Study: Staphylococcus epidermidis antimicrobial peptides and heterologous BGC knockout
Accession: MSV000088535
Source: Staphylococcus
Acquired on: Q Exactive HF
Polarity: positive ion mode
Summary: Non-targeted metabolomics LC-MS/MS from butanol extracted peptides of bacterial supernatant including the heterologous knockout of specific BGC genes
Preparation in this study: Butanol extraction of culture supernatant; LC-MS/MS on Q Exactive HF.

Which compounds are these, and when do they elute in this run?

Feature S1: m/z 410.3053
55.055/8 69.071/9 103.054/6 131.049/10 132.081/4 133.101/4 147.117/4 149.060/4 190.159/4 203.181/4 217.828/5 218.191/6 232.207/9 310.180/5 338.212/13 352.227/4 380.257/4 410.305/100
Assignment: Composition C27H40NO2+; not identified further. Eluted at 5.94 min.
Peaks:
55.055 C4H7+
69.071 C5H9+
103.054 C8H7+
131.049 C9H7O+
132.081 C9H10N+
133.101 C10H13+
147.117 C11H15+
149.060 C9H9O2+
190.159 C13H20N+
203.181 C15H23+
218.191 C15H24N+
232.207 C16H26N+
338.212 C22H28NO2+ (loss of C5H12)
410.305 C27H40NO2+ precursor

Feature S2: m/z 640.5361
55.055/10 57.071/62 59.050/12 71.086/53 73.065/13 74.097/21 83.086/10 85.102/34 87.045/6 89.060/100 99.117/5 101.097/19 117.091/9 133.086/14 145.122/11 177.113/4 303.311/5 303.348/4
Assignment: Composition C34H74NO9+; not identified further. Class: Organooxygen compounds. Eluted at 5.97 min.
Peaks:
55.055 C4H7+
57.071 C4H9+
59.050 C3H7O+
71.086 C5H11+
73.065 C4H9O+
83.086 C6H11+
85.102 C6H13+
87.045 C4H7O2+
99.117 C7H15+
101.097 C6H13O+
117.091 C6H13O2+
145.122 C8H17O2+

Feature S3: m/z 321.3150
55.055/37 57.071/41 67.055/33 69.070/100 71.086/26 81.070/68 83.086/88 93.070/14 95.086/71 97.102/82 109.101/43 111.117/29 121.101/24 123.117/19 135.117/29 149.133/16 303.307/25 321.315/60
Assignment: Composition C22H41O+; not identified further. Class: Fatty Acyls. Eluted at 6.09 min.
Peaks:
55.055 C4H7+
57.071 C4H9+
67.055 C5H7+
69.070 C5H9+
71.086 C5H11+
81.070 C6H9+
83.086 C6H11+
93.070 C7H9+
95.086 C7H11+
97.102 C7H13+
109.101 C8H13+
111.117 C8H15+
121.101 C9H13+
123.117 C9H15+
135.117 C10H15+
149.133 C11H17+
321.315 C22H41O+ precursor

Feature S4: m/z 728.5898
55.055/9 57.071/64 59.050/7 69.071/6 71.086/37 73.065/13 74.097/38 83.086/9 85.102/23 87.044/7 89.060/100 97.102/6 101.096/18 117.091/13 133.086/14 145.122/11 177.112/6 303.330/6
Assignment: Composition C38H82NO11+; not identified further. Class: Organooxygen compounds. Eluted at 5.92 min.
Peaks:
55.055 C4H7+
57.071 C4H9+
59.050 C3H7O+
69.071 C5H9+
71.086 C5H11+
73.065 C4H9O+
83.086 C6H11+
85.102 C6H13+
87.044 C4H7O2+
97.102 C7H13+
101.096 C6H13O+
117.091 C6H13O2+
145.122 C8H17O2+

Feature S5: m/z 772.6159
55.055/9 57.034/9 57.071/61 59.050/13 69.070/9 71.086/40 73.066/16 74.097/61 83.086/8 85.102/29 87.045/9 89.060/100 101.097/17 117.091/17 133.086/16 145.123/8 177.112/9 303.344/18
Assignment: Composition C40H86NO12+; not identified further. Class: Organooxygen compounds. Eluted at 5.91 min.
Peaks:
55.055 C4H7+
57.034 C3H5O+
57.071 C4H9+
59.050 C3H7O+
69.070 C5H9+
71.086 C5H11+
73.066 C4H9O+
83.086 C6H11+
85.102 C6H13+
87.045 C4H7O2+
89.060 C4H9O2+
101.097 C6H13O+
117.091 C6H13O2+
133.086 C6H13O3+
145.123 C8H17O2+
177.112 C8H17O4+

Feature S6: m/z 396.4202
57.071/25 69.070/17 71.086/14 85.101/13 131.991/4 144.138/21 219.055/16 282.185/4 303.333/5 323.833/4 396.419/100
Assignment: Composition C26H54NO+; not identified further. Eluted at 7.27 min.
Peaks:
57.071 C4H9+
69.070 C5H9+
71.086 C5H11+
85.101 C6H13+
144.138 C8H18NO+
396.419 C26H54NO+ precursor

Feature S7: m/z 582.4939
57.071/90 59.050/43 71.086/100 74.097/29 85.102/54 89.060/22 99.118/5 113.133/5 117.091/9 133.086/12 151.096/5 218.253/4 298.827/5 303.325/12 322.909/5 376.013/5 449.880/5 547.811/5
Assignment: Composition C31H68NO8+; not identified further. Class: Organooxygen compounds. Eluted at 5.86 min.
Peaks:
57.071 C4H9+
59.050 C3H7O+
71.086 C5H11+
85.102 C6H13+
99.118 C7H15+
113.133 C8H17+
117.091 C6H13O2+
151.096 C6H15O4+

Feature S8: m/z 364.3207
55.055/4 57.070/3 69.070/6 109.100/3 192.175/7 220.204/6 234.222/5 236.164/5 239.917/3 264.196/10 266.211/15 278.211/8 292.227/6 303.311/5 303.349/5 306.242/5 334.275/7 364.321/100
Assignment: Composition C23H42NO2+; not identified further. Eluted at 6.15 min.
Peaks:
55.055 C4H7+
57.070 C4H9+
69.070 C5H9+
192.175 C13H22N+
234.222 C16H28N+
264.196 C16H26NO2+
266.211 C16H28NO2+ (loss of C7H14)
292.227 C18H30NO2+ (loss of C5H12)
334.275 C21H36NO2+ (loss of C2H6)
364.321 C23H42NO2+ precursor
